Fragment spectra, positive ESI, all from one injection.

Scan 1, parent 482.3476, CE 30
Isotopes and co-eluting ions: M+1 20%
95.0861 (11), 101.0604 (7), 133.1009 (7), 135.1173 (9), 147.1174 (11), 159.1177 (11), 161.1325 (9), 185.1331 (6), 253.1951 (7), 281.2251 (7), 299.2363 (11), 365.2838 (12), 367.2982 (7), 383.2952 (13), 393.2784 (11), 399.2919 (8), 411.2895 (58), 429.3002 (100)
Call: Likely formula C27H44O6 ([M+NH4]+, ion C27H48NO6+). Eluted at 880 s.
Fragment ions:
m/z 95.0861 C7H11+
m/z 101.0604 C5H9O2+
m/z 133.1009 C10H13+
m/z 135.1173 C10H15+
m/z 147.1174 C11H15+
m/z 159.1177 C12H15+
m/z 161.1325 C12H17+
m/z 185.1331 C14H17+
m/z 253.1951 C19H25+
m/z 365.2838 C26H37O+
m/z 383.2952 C26H39O2+ (CH9NO4 lost)
m/z 393.2784 C27H37O2+ (H11NO4 lost)
m/z 411.2895 C27H39O3+ (H9NO3 lost)
m/z 429.3002 C27H41O4+ (2 H2O + NH3 lost)

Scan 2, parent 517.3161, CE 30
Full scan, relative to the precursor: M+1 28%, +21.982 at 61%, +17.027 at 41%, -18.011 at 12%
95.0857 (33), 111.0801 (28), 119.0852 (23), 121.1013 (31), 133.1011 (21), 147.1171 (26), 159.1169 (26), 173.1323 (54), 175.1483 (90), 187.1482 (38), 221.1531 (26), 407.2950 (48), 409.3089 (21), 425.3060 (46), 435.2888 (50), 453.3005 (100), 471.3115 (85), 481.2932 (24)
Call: Likely formula C30H44O7 ([M+H]+, ion C30H45O7+). Eluted at 879 s.
Fragment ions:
m/z 95.0857 C7H11+
m/z 111.0801 C7H11O+
m/z 119.0852 C9H11+
m/z 121.1013 C9H13+
m/z 133.1011 C10H13+
m/z 147.1171 C11H15+
m/z 159.1169 C12H15+
m/z 173.1323 C13H17+
m/z 175.1483 C13H19+
m/z 187.1482 C14H19+
m/z 221.1531 C14H21O2+
m/z 407.2950 C28H39O2+
m/z 425.3060 C28H41O3+ (C2H4O4 lost)
m/z 435.2888 C29H39O3+ (CH6O4 lost)
m/z 453.3005 C29H41O4+ (CH2O2 + H2O lost)
m/z 471.3115 C29H43O5+ (CH2O2 lost)

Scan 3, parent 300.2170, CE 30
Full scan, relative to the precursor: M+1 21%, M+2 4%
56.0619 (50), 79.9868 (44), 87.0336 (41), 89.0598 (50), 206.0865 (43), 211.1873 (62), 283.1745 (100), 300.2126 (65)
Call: Unassigned. Eluted at 887 s.

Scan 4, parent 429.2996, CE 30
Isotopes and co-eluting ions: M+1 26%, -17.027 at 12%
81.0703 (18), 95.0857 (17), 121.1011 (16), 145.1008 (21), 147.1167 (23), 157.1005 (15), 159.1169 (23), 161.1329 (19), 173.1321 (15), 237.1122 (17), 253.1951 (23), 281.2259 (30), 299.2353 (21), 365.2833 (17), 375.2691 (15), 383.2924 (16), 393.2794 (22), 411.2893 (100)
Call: The ion is C27H41O4+. Eluted at 881 s.
Fragment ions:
m/z 81.0703 C6H9+
m/z 95.0857 C7H11+
m/z 121.1011 C9H13+
m/z 145.1008 C11H13+
m/z 147.1167 C11H15+
m/z 157.1005 C12H13+
m/z 159.1169 C12H15+
m/z 161.1329 C12H17+
m/z 173.1321 C13H17+
m/z 237.1122 C13H17O4+
m/z 253.1951 C19H25+
m/z 281.2259 C21H29+
m/z 365.2833 C26H37O+ (CH2O2 + H2O lost)
m/z 375.2691 C27H35O+ (3 H2O lost)
m/z 393.2794 C27H37O2+ (2 H2O lost)
m/z 411.2893 C27H39O3+ (H2O lost)

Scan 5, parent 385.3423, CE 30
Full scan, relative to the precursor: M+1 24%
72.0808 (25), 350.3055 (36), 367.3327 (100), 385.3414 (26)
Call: Likely formula C22H44N2O3 ([M+H]+, ion C22H45N2O3+). Eluted at 893 s.
Fragment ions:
m/z 72.0808 C4H10N+
m/z 350.3055 C22H40NO2+ (H2O + NH3 lost)
m/z 367.3327 C22H43N2O2+ (H2O lost)
m/z 385.3414 precursor

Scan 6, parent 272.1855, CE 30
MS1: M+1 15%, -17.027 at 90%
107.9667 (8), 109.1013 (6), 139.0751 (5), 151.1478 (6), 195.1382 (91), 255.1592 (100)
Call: The ion is C14H26NO4+. Eluted at 887 s.
Fragment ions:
m/z 109.1013 C8H13+
m/z 139.0751 C8H11O2+
m/z 151.1478 C11H19+
m/z 195.1382 C12H19O2+ (C2H7NO2 lost)
m/z 255.1592 C14H23O4+ (NH3 lost)

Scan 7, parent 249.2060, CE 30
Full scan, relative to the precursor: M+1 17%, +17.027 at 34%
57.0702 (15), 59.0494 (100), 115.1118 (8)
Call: Likely formula C13H28O4 ([M+H]+, ion C13H29O4+). Eluted at 878 s.
Structure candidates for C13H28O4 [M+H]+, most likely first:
Tri(propylene glycol) butyl ether, CCCCOCC(C)OCC(C)OCC(C)O (0.11)
2-[2-(2-butoxypropoxy)propoxy]propan-1-ol, CCCCOC(C)COC(C)COC(C)CO (0.04)
3-[3-(3-butoxypropoxy)propoxy]propan-1-ol, CCCCOCCCOCCCOCCCO (0.03)
other (0.82)
Fragment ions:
m/z 57.0702 C4H9+
m/z 59.0494 C3H7O+
m/z 115.1118 C7H15O+

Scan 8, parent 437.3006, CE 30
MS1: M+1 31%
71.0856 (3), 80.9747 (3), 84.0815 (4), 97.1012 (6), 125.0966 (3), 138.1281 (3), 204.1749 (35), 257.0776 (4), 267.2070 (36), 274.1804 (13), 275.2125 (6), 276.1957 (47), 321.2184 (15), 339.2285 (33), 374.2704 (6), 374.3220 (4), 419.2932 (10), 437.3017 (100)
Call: The ion is C24H41N2O5+. Eluted at 889 s.
Fragment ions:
m/z 71.0856 C5H11+
m/z 84.0815 C5H10N+
m/z 97.1012 C7H13+
m/z 125.0966 C8H13O+
m/z 138.1281 C9H16N+
m/z 204.1749 C14H22N+
m/z 267.2070 C15H27N2O2+
m/z 274.1804 C17H24NO2+
m/z 275.2125 C17H27N2O+
m/z 276.1957 C17H26NO2+
m/z 321.2184 C18H29N2O3+
m/z 339.2285 C18H31N2O4+ (C6H10O lost)
m/z 374.2704 C23H36NO3+ (CH5NO2 lost)
m/z 437.3017 precursor

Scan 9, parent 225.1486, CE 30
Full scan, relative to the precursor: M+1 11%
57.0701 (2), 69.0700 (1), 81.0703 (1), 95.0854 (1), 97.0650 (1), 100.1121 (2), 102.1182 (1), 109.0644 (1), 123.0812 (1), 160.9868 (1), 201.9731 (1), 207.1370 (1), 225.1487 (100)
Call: The ion is C13H21O3+. Eluted at 884 s.
Fragment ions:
m/z 57.0701 C4H9+
m/z 69.0700 C5H9+
m/z 81.0703 C6H9+
m/z 95.0854 C7H11+
m/z 97.0650 C6H9O+
m/z 109.0644 C7H9O+
m/z 123.0812 C8H11O+
m/z 225.1487 precursor

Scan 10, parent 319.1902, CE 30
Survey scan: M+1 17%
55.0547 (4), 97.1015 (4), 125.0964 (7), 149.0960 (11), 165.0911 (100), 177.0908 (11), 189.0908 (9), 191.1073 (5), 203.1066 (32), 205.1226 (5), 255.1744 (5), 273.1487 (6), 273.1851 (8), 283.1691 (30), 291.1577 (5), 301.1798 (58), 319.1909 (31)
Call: The ion is C19H27O4+. Eluted at 894 s.
Fragment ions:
m/z 55.0547 C4H7+
m/z 97.1015 C7H13+
m/z 125.0964 C8H13O+
m/z 149.0960 C10H13O+
m/z 165.0911 C10H13O2+
m/z 177.0908 C11H13O2+
m/z 189.0908 C12H13O2+
m/z 191.1073 C12H15O2+
m/z 203.1066 C13H15O2+
m/z 205.1226 C13H17O2+
m/z 255.1744 C18H23O+ (CH2O2 + H2O lost)
m/z 273.1487 C17H21O3+ (C2H6O lost)
m/z 273.1851 C18H25O2+ (CH2O2 lost)
m/z 283.1691 C19H23O2+ (2 H2O lost)
m/z 301.1798 C19H25O3+ (H2O lost)
m/z 319.1909 precursor

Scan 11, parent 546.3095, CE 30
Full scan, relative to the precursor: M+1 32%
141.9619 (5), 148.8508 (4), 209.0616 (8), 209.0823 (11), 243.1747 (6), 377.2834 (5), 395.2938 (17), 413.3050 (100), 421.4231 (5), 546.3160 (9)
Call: Unassigned. Eluted at 884 s.

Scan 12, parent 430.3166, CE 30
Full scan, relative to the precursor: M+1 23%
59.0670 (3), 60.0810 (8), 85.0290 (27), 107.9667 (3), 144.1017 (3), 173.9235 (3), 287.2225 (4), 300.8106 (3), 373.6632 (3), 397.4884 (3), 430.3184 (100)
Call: Lipid: CAR 16:1;O2 (C23H43NO6, [M+H]+). Eluted at 884 s.
Fragment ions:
m/z 60.0810 C3H10N+
m/z 85.0290 C4H5O2+
m/z 144.1017 C7H14NO2+
m/z 287.2225 C16H31O4+
m/z 430.3184 precursor

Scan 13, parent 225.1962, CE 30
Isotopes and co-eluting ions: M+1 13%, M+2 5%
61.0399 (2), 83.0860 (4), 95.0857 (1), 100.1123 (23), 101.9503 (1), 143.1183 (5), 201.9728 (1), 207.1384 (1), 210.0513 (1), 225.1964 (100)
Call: Dicyclohexylurea, O=C(NC1CCCCC1)NC1CCCCC1; C13H24N2O, [M+H]+. No standard was run. Eluted at 880 s.
Structure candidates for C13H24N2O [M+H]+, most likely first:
Dicyclohexylurea, O=C(NC1CCCCC1)NC1CCCCC1 (0.95)
other (0.05)
Fragment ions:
m/z 83.0860 C6H11+ (piece *C1CCCCC1)
m/z 95.0857 C7H11+
m/z 100.1123 C6H14N+ (piece *NC1CCCCC1)
m/z 143.1183 C7H15N2O+ (piece *NC(=O)NC1CCCCC1)
m/z 225.1964 precursor

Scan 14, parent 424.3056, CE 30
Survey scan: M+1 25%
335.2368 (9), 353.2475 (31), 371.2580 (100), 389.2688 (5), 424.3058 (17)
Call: The ion is C24H42NO5+. Eluted at 891 s.
Fragment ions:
m/z 335.2368 C24H31O+ (H11NO4 lost)
m/z 353.2475 C24H33O2+ (H9NO3 lost)
m/z 371.2580 C24H35O3+ (2 H2O + NH3 lost)
m/z 389.2688 C24H37O4+ (H2O + NH3 lost)
m/z 424.3058 precursor

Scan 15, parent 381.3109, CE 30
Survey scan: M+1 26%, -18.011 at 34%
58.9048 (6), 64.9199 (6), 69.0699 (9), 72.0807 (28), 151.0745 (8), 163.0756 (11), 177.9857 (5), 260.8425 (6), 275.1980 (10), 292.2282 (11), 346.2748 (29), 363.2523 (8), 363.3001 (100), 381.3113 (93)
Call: Likely formula C22H40N2O3 ([M+H]+, ion C22H41N2O3+). Eluted at 893 s.
Fragment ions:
m/z 69.0699 C5H9+
m/z 72.0807 C4H10N+
m/z 151.0745 C9H11O2+
m/z 163.0756 C10H11O2+
m/z 292.2282 C18H30NO2+ (C4H11NO lost)
m/z 346.2748 C22H36NO2+ (H2O + NH3 lost)
m/z 363.3001 C22H39N2O2+ (H2O lost)
m/z 381.3113 precursor

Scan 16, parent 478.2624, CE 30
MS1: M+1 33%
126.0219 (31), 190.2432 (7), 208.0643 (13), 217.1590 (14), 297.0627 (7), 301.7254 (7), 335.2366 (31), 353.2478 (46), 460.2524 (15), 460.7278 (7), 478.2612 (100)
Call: The ion is C26H40NO5S+. Eluted at 890 s.
Fragment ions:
m/z 126.0219 C2H8NO3S+
m/z 208.0643 C7H14NO4S+
m/z 217.1590 C15H21O+
m/z 335.2366 C24H31O+
m/z 353.2478 C24H33O2+
m/z 460.2524 C26H38NO4S+ (H2O lost)
m/z 478.2612 precursor

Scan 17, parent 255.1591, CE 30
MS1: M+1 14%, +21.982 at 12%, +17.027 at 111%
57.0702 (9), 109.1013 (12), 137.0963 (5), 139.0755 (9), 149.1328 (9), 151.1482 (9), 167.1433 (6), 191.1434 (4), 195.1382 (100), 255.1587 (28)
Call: The ion is C14H23O4+. Eluted at 887 s.
Fragment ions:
m/z 57.0702 C4H9+
m/z 109.1013 C8H13+
m/z 137.0963 C9H13O+
m/z 139.0755 C8H11O2+
m/z 149.1328 C11H17+
m/z 151.1482 C11H19+
m/z 167.1433 C11H19O+ (C3H4O3 lost)
m/z 191.1434 C13H19O+ (CH2O2 + H2O lost)
m/z 195.1382 C12H19O2+ (C2H4O2 lost)
m/z 255.1587 precursor

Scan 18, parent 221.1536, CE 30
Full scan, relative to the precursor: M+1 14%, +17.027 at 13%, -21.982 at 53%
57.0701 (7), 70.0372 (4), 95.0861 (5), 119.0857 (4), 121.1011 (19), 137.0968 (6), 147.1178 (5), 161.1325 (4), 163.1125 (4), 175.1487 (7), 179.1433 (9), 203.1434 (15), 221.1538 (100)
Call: The ion is C14H21O2+. Eluted at 881 s.
Fragment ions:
m/z 57.0701 C4H9+
m/z 95.0861 C7H11+
m/z 119.0857 C9H11+
m/z 121.1011 C9H13+
m/z 137.0968 C9H13O+ (C5H8O lost)
m/z 147.1178 C11H15+ (C3H6O2 lost)
m/z 161.1325 C12H17+ (C2H4O2 lost)
m/z 163.1125 C11H15O+ (C3H6O lost)
m/z 175.1487 C13H19+ (CH2O2 lost)
m/z 179.1433 C12H19O+ (C2H2O lost)
m/z 203.1434 C14H19O+ (H2O lost)
m/z 221.1538 precursor

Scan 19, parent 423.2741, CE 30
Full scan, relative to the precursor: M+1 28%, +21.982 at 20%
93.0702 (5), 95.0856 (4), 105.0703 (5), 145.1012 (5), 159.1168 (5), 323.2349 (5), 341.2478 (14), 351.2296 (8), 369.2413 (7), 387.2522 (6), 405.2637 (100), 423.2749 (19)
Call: Likely formula C24H38O6 ([M+H]+, ion C24H39O6+). Eluted at 878 s.
Fragment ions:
m/z 93.0702 C7H9+
m/z 95.0856 C7H11+
m/z 105.0703 C8H9+
m/z 145.1012 C11H13+
m/z 159.1168 C12H15+
m/z 341.2478 C23H33O2+ (CH6O4 lost)
m/z 387.2522 C24H35O4+ (2 H2O lost)
m/z 405.2637 C24H37O5+ (H2O lost)
m/z 423.2749 precursor

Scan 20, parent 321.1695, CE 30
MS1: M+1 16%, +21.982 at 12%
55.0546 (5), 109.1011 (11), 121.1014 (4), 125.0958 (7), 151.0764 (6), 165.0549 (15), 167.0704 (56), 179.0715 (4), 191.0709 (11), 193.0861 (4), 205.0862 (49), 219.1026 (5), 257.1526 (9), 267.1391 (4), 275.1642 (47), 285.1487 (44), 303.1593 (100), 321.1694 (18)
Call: The ion is C18H25O5+. Eluted at 882 s.
Fragment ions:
m/z 55.0546 C4H7+
m/z 109.1011 C8H13+
m/z 121.1014 C9H13+
m/z 125.0958 C8H13O+
m/z 151.0764 C9H11O2+
m/z 165.0549 C9H9O3+
m/z 167.0704 C9H11O3+
m/z 191.0709 C11H11O3+
m/z 193.0861 C11H13O3+
m/z 205.0862 C12H13O3+
m/z 219.1026 C13H15O3+
m/z 267.1391 C18H19O2+ (3 H2O lost)
m/z 275.1642 C17H23O3+ (CH2O2 lost)
m/z 285.1487 C18H21O3+ (2 H2O lost)
m/z 303.1593 C18H23O4+ (H2O lost)
m/z 321.1694 precursor

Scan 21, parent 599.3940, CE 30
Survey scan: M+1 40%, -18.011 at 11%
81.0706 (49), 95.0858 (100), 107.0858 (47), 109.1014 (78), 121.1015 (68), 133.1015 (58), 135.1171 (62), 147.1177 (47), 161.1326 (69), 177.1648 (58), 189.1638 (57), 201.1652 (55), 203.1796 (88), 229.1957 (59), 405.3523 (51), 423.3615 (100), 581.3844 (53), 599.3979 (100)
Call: The ion is C36H55O7+. Eluted at 890 s.
Fragment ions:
m/z 81.0706 C6H9+
m/z 95.0858 C7H11+
m/z 107.0858 C8H11+
m/z 109.1014 C8H13+
m/z 121.1015 C9H13+
m/z 133.1015 C10H13+
m/z 135.1171 C10H15+
m/z 147.1177 C11H15+
m/z 161.1326 C12H17+
m/z 177.1648 C13H21+
m/z 189.1638 C14H21+
m/z 203.1796 C15H23+
m/z 229.1957 C17H25+
m/z 405.3523 C30H45+
m/z 423.3615 C30H47O+
m/z 581.3844 C36H53O6+ (H2O lost)
m/z 599.3979 precursor

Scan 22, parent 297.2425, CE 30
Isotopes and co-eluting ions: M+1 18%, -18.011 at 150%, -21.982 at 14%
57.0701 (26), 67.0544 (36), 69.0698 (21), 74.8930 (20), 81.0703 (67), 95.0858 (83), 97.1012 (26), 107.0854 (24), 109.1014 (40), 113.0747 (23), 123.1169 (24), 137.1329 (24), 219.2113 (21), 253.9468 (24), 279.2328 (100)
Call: The ion is C18H33O3+. Class: Fatty Acyls. Eluted at 880 s.
Fragment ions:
m/z 57.0701 C4H9+
m/z 67.0544 C5H7+
m/z 69.0698 C5H9+
m/z 81.0703 C6H9+
m/z 95.0858 C7H11+
m/z 97.1012 C7H13+
m/z 107.0854 C8H11+
m/z 109.1014 C8H13+
m/z 123.1169 C9H15+
m/z 137.1329 C10H17+
m/z 219.2113 C16H27+ (C2H6O3 lost)
m/z 279.2328 C18H31O2+ (H2O lost)

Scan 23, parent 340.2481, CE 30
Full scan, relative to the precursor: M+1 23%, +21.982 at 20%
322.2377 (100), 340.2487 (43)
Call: Likely formula C19H33NO4 ([M+H]+, ion C19H34NO4+). Eluted at 881 s.
Fragment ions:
m/z 322.2377 C19H32NO3+ (H2O lost)
m/z 340.2487 precursor

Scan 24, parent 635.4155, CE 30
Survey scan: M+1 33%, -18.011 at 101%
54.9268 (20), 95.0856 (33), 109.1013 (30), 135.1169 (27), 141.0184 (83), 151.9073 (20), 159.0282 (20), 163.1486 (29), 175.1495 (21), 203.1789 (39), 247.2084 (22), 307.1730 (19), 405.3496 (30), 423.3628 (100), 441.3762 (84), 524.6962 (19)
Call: The ion is C36H59O9+. Eluted at 890 s.
Fragment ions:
m/z 95.0856 C7H11+
m/z 109.1013 C8H13+
m/z 135.1169 C10H15+
m/z 141.0184 C6H5O4+
m/z 159.0282 C6H7O5+
m/z 163.1486 C12H19+
m/z 203.1789 C15H23+
m/z 423.3628 C30H47O+

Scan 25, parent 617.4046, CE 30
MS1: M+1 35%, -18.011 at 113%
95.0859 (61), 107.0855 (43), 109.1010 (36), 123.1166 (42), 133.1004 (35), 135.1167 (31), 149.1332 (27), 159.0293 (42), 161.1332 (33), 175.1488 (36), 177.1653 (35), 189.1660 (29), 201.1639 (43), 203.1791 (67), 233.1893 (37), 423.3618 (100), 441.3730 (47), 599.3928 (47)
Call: The ion is C36H57O8+. Eluted at 890 s.
Fragment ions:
m/z 95.0859 C7H11+
m/z 107.0855 C8H11+
m/z 109.1010 C8H13+
m/z 123.1166 C9H15+
m/z 133.1004 C10H13+
m/z 135.1167 C10H15+
m/z 149.1332 C11H17+
m/z 159.0293 C6H7O5+
m/z 161.1332 C12H17+
m/z 175.1488 C13H19+
m/z 201.1639 C15H21+
m/z 203.1791 C15H23+
m/z 233.1893 C16H25O+
m/z 423.3618 C30H47O+
m/z 441.3730 C30H49O2+
m/z 599.3928 C36H55O7+ (H2O lost)

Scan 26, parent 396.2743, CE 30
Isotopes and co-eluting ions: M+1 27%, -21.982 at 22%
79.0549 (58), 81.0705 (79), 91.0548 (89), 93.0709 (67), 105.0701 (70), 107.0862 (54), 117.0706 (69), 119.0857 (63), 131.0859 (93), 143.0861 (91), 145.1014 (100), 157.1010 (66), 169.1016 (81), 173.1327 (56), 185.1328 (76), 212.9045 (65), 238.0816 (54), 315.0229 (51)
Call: The ion is C22H38NO5+. Eluted at 882 s.
Structure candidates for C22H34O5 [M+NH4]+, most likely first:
7-F4t-NeuroP, CCC=CCC=CCC1C(O)CC(O)C1C=CC(O)CC=CCCC(=O)O (0.31)
17-F4-NeuroP, CCC=CCC(O)C=CC1C(O)CC(O)C1CC=CCC=CCCC(=O)O (0.08)
20-epi-20-F4t-NeuroP, CCC(O)C=CC1C(O)CC(O)C1CC=CCC=CCC=CCCC(=O)O (0.05)
14-epi-14-F4t-NeuroP, CCC=CCC=CCC(O)C=CC1C(O)CC(O)C1CC=CCCC(=O)O (0.05)
CC(=O)OCC1=CC(=O)CC2C1(C)CCC(C)C2(C)CCC(C)CC(=O)O (0.05)
other (0.46)
Fragment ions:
m/z 79.0549 C6H7+
m/z 81.0705 C6H9+
m/z 91.0548 C7H7+
m/z 93.0709 C7H9+
m/z 105.0701 C8H9+
m/z 107.0862 C8H11+
m/z 117.0706 C9H9+
m/z 119.0857 C9H11+
m/z 131.0859 C10H11+
m/z 143.0861 C11H11+
m/z 145.1014 C11H13+
m/z 157.1010 C12H13+
m/z 169.1016 C13H13+
m/z 173.1327 C13H17+
m/z 185.1328 C14H17+

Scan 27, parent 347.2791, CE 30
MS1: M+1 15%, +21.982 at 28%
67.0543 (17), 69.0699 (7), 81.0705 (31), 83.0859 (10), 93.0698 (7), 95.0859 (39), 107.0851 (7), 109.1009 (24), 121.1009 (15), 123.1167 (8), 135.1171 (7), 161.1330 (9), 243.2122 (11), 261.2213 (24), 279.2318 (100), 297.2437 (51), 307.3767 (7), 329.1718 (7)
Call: Likely formula C19H38O5 ([M+H]+, ion C19H39O5+). Class: Fatty Acyls. Eluted at 885 s.
Structure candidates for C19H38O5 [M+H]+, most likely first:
9,18-dihydroxy-10-methoxyoctadecanoic acid, COC(CCCCCCCCO)C(O)CCCCCCCC(=O)O (0.05)
10,18-dihydroxy-9-methoxyoctadecanoic acid, COC(CCCCCCCC(=O)O)C(O)CCCCCCCCO (0.05)
methyl 9,10,18-trihydroxyoctadecanoate, COC(=O)CCCCCCCC(O)C(O)CCCCCCCCO (0.03)
other (0.87)
Fragment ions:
m/z 67.0543 C5H7+
m/z 69.0699 C5H9+
m/z 81.0705 C6H9+
m/z 83.0859 C6H11+
m/z 93.0698 C7H9+
m/z 95.0859 C7H11+
m/z 107.0851 C8H11+
m/z 109.1009 C8H13+
m/z 121.1009 C9H13+
m/z 123.1167 C9H15+
m/z 135.1171 C10H15+
m/z 161.1330 C12H17+
m/z 261.2213 C18H29O+ (CH10O4 lost)
m/z 279.2318 C18H31O2+ (CH8O3 lost)
m/z 297.2437 C18H33O3+ (CH6O2 lost)

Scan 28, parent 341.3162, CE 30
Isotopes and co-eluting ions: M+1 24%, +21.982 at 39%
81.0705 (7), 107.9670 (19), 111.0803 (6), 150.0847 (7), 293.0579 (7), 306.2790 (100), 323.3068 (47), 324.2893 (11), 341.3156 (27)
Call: The ion is C20H41N2O2+. Eluted at 893 s.
Fragment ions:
m/z 81.0705 C6H9+
m/z 111.0803 C7H11O+
m/z 306.2790 C20H36NO+ (H2O + NH3 lost)
m/z 323.3068 C20H39N2O+ (H2O lost)
m/z 324.2893 C20H38NO2+ (NH3 lost)
m/z 341.3156 precursor

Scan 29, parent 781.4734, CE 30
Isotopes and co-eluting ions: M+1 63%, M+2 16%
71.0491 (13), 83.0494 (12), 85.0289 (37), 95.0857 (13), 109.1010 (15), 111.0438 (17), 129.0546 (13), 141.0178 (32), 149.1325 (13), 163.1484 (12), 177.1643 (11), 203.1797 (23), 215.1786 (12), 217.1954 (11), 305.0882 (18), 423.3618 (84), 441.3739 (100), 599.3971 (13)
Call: Likely formula C42H68O13 ([M+H]+, ion C42H69O13+). Class: Prenol lipids. Eluted at 891 s.
Fragment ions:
m/z 71.0491 C4H7O+
m/z 83.0494 C5H7O+
m/z 85.0289 C4H5O2+
m/z 95.0857 C7H11+
m/z 109.1010 C8H13+
m/z 111.0438 C6H7O2+
m/z 129.0546 C6H9O3+
m/z 141.0178 C6H5O4+
m/z 149.1325 C11H17+
m/z 163.1484 C12H19+
m/z 177.1643 C13H21+
m/z 203.1797 C15H23+
m/z 217.1954 C16H25+
m/z 423.3618 C30H47O+
m/z 441.3739 C30H49O2+

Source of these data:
Instrument: Thermo Q Exactive Orbitrap
Preparation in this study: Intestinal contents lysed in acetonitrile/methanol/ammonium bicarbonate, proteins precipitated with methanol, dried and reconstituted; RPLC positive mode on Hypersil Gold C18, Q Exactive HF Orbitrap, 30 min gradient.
Run type: pooled QC
This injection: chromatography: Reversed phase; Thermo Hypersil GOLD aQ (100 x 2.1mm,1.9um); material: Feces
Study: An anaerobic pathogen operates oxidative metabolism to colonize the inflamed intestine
